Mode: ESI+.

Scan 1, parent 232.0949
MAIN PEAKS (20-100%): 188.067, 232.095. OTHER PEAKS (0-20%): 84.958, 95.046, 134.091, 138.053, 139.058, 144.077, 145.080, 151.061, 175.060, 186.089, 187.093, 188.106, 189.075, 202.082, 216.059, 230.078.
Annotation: Composition C13H14NO3+; not identified further. (p = 0.99). tR 82 s.
Peaks: 138.053: C7H8NO2+ loss of C6H6O; 186.089: C12H12NO+ loss of CH2O2; 188.067: C11H10NO2+ loss of C2H4O; 188.106: C12H14NO+ loss of CO2; 232.095: precursor

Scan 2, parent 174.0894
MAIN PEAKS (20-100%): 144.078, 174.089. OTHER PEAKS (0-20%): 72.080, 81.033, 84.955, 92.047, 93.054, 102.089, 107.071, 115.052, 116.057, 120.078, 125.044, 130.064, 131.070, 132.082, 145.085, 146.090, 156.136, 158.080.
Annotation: Composition C11H12NO+; not identified further. (p = 0.99). tR 37 s.
Peaks: 81.033: C5H5O+ loss of C6H7N; 115.052: C9H7+ loss of C2H5NO; 120.078: C8H10N+ loss of C3H2O; 130.064: C9H8N+ loss of C2H4O; 144.078: C10H10N+ loss of CH2O; 174.089: precursor
Structure candidates, most likely first: C[n+]1cccc(Cc2ccco2)c1 as [M]+ (in silico) (0.06); 5-(furan-2-ylmethyl)-2-methylpyridine, Cc1ccc(Cc2ccco2)cn1 as [M+H]+ (0.04); other (0.90)

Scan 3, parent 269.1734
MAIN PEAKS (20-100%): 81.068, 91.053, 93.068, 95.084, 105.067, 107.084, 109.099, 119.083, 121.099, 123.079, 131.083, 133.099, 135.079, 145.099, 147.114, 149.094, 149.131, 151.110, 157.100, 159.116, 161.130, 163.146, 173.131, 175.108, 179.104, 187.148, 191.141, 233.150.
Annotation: Composition C15H25O4+; not identified further. Class: Prenol lipids. (p = 1.00). tR 154 s.
Peaks: 81.068: C6H9+; 91.053: C7H7+; 93.068: C7H9+; 95.084: C7H11+; 107.084: C8H11+; 109.099: C8H13+; 121.099: C9H13+; 123.079: C8H11O+; 131.083: C10H11+; 133.099: C10H13+; 135.079: C9H11O+; 145.099: C11H13+; 147.114: C11H15+; 149.094: C10H13O+; 149.131: C11H17+; 151.110: C10H15O+; 157.100: C12H13+; 159.116: C12H15+; 161.130: C12H17+; 163.146: C12H19+; 173.131: C13H17+ loss of C2H8O4; 179.104: C11H15O2+ loss of C4H10O2; 191.141: C13H19O+ loss of C2H6O3; 233.150: C15H21O2+ loss of 2 H2O
Structure candidates for C15H24O4 [M+H]+, most likely first: Deoxydihydro-artemisinin, CC1CCC2C(C)C(O)OC3OC4(C)CCC1C32O4 (0.06); CC1CCC2C(C)COC3OC4(C)CCC1C32OO4 (0.04); other (0.90)

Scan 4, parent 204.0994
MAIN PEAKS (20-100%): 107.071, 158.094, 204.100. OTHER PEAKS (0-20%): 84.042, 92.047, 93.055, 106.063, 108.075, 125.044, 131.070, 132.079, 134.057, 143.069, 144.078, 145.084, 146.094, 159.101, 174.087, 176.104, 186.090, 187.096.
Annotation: Composition C12H14NO2+; not identified further. (p = 0.99). tR 24 s.
Peaks: 84.042: C4H6NO+; 92.047: C6H6N+; 106.063: C7H8N+ loss of C5H6O2; 132.079: C9H10N+ loss of C3H4O2; 144.078: C10H10N+ loss of C2H4O2; 146.094: C10H12N+ loss of C2H2O2; 158.094: C11H12N+ loss of CH2O2; 176.104: C11H14NO+ loss of CO; 186.090: C12H12NO+ loss of H2O; 204.100: precursor
Structure candidates for C12H13NO2 [M+H]+, most likely first: Cc1ccc(Cc2ccc(CO)o2)cn1 (in silico) (0.11); other (0.89)

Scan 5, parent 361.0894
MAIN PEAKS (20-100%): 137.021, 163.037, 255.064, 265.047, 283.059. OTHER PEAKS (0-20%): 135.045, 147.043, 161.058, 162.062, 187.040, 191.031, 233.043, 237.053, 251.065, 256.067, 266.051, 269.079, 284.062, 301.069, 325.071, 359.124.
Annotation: C18H17O8+; most likely C18H16O8 as [M+H]+. No structure assigned. (p = 0.95). tR 132 s.
Peaks: 137.021: C7H5O3+; 147.043: C9H7O2+; 161.058: C10H9O2+; 163.037: C9H7O3+; 191.031: C10H7O4+; 233.043: C12H9O5+; 237.053: C15H9O3+; 255.064: C15H11O4+; 265.047: C16H9O4+ loss of C2H8O4; 269.079: C16H13O4+ loss of C2H4O4; 283.059: C16H11O5+ loss of C2H6O3; 301.069: C16H13O6+ loss of C2H4O2
Structure candidates for C18H16O8 [M+H]+, most likely first: O=C(O)C1C(c2ccc(O)c(O)c2)C(C(=O)O)C1c1ccc(O)c(O)c1 (0.07); O=C(O)CC(C(=Cc1ccc(O)c(O)c1)C(=O)O)c1ccc(O)c(O)c1 (in silico) (0.03); other (0.90)

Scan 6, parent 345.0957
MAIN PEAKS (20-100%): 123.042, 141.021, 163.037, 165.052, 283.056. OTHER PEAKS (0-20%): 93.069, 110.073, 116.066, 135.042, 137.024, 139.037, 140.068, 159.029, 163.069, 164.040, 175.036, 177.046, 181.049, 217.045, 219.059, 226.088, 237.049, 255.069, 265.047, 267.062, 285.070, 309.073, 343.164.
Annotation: Composition C18H17O7+; not identified further. (p = 0.92). tR 156 s.
Peaks: 93.069: C7H9+; 123.042: C7H7O2+; 135.042: C8H7O2+; 139.037: C7H7O3+; 163.037: C9H7O3+; 165.052: C9H9O3+; 175.036: C10H7O3+; 181.049: C9H9O4+; 217.045: C12H9O4+; 265.047: C16H9O4+ loss of C2H8O3; 267.062: C16H11O4+ loss of C2H6O3; 283.056: C16H11O5+ loss of C2H6O2; 309.073: C18H13O5+ loss of 2 H2O

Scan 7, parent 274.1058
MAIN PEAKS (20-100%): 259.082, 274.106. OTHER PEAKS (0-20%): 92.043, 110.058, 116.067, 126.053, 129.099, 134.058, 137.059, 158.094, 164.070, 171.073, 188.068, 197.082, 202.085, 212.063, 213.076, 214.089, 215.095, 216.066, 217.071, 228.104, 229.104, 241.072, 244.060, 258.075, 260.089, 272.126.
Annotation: C15H16NO4+; most likely C15H15NO4 as [M+H]+. No structure assigned. (p = 0.85). tR 39 s.
Peaks: 110.058: C6H8NO+; 126.053: C6H8NO2+; 134.058: C8H8NO+; 137.059: C8H9O2+; 158.094: C11H12N+; 164.070: C9H10NO2+; 188.068: C11H10NO2+ loss of C4H6O2; 202.085: C12H12NO2+ loss of C3H4O2; 244.060: C13H10NO4+ loss of C2H6; 258.075: C14H12NO4+ loss of CH4; 260.089: C14H14NO4+ loss of CH2; 274.106: precursor

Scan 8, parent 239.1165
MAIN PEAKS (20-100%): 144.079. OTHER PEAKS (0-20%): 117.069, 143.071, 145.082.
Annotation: Best formula C15H14N2O as [M+H]+; not identified further. tR 159 s.
Peaks: 117.069: C9H9+; 144.079: C10H10N+ loss of C5H5NO

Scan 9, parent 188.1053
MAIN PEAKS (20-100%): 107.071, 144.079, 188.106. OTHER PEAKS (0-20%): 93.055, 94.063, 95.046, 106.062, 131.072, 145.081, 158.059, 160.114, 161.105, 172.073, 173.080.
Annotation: Composition C12H14NO+; not identified further. Class: Pyridines and derivatives. (p = 0.95). tR 91 s.
Peaks: 94.063: C6H8N+ loss of C6H6O; 144.079: C10H10N+ loss of C2H4O; 158.059: C10H8NO+ loss of C2H6; 172.073: C11H10NO+ loss of CH4; 188.106: precursor

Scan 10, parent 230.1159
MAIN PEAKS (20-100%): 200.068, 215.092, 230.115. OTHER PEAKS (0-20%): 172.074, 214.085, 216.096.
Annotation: C14H16NO2+; most likely C14H15NO2 as [M+H]+. No structure assigned. (p = 0.98). tR 40 s.
Peaks: 172.074: C11H10NO+ loss of C3H6O; 200.068: C12H10NO2+ loss of C2H6; 214.085: C13H12NO2+ loss of CH4; 230.115: precursor

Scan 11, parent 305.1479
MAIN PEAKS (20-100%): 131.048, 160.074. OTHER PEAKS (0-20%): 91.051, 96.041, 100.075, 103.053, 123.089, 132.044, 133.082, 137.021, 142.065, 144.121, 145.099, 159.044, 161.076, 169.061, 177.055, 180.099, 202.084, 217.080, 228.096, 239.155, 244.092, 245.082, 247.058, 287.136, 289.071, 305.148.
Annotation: C16H21N2O4+; most likely C16H20N2O4 as [M+H]+. No structure assigned. (p = 0.90). tR 175 s.
Peaks: 100.075: C5H10NO+; 103.053: C8H7+; 123.089: C7H11N2+; 131.048: C9H7O+; 137.021: C7H5O3+; 142.065: C10H8N+; 145.099: C11H13+; 159.044: C10H7O2+; 160.074: C10H10NO+; 180.099: C10H14NO2+; 202.084: C12H12NO2+; 287.136: C16H19N2O3+ loss of H2O; 305.148: precursor

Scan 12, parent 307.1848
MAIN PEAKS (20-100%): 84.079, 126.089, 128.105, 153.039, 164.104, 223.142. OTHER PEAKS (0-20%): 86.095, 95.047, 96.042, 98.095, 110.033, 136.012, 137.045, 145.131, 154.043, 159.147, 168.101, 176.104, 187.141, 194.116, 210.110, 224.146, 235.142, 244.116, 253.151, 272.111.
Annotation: C13H27N2O6+; most likely C13H26N2O6 as [M+H]+. No structure assigned. Class: Organooxygen compounds. (p = 0.96). tR 20 s.
Peaks: 84.079: C5H10N+; 86.095: C5H12N+; 95.047: C6H7O+; 98.095: C6H12N+; 126.089: C7H12NO+; 128.105: C7H14NO+; 145.131: C7H17N2O+; 159.147: C8H19N2O+; 164.104: C10H14NO+; 168.101: C9H14NO2+; 176.104: C11H14NO+; 187.141: C9H19N2O2+; 194.116: C11H16NO2+; 210.110: C11H16NO3+ loss of C2H11NO3; 223.142: C12H19N2O2+ loss of CH8O4; 235.142: C13H19N2O2+ loss of H8O4; 244.116: C11H18NO5+ loss of C2H9NO; 253.151: C13H21N2O3+ loss of 3 H2O
Structure candidates for C13H26N2O6 [M+H]+, most likely first: CC(=O)NCCCCCNCC(=O)C(O)C(O)C(O)CO (in silico) (0.17); CC(=O)NCCCCCNC(C=O)C(O)C(O)C(O)CO (in silico) (0.06); other (0.77)

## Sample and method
Species: Homo sapiens
MS platform: maXis
Preparation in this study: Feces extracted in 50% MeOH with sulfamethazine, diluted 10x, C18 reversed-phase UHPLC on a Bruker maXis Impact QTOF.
Method: C18 RP-UHPLC, Bruker maXis Impact
Material: feces
Extract: 50% methanol
Clinical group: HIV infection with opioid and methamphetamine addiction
Treatment: no buffer
Title: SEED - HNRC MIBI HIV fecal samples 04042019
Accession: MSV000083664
